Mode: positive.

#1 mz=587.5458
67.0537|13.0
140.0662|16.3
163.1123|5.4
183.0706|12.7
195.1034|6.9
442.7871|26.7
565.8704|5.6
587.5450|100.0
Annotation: No annotation. Retention 5.9 min.

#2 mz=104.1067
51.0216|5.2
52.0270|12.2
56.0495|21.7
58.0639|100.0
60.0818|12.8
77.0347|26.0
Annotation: Ion formula C5H14NO+; adduct and structure open. Class: Organonitrogen compounds. Retention 5.9 min.
Fragment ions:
  m/z 56.0495 C3H6N+ (loss of C2H8O)
  m/z 58.0639 C3H8N+ (loss of C2H6O)
  m/z 60.0818 C3H10N+ (loss of C2H4O)

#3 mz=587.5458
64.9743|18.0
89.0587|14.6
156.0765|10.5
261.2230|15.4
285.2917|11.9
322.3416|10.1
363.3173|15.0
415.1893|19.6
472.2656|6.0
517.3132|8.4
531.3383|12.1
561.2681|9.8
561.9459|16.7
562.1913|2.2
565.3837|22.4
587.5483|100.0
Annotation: Not annotated. Retention 6.0 min.

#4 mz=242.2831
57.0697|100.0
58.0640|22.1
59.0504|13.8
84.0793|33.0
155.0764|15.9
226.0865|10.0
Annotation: Ion formula C16H36N+; adduct and structure open. Class: Organonitrogen compounds. Retention 6.0 min.
Fragment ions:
  m/z 57.0697 C4H9+
  m/z 58.0640 C3H8N+

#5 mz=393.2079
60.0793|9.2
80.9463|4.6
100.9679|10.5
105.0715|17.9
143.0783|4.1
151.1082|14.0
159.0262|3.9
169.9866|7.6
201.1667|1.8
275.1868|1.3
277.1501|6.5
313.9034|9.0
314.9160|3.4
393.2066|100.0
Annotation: Unassigned. Retention 6.0 min.

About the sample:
Organism listed for the study: Marine sponges, algae and tunicates
Study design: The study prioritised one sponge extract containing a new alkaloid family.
Extract: n-BuOH partition of EtOH extract
Material: marine sponge n-BuOH extract
Method: UPLC-QTOF MS/MS, Agilent 6545
Dataset: Marine Specimens Lab
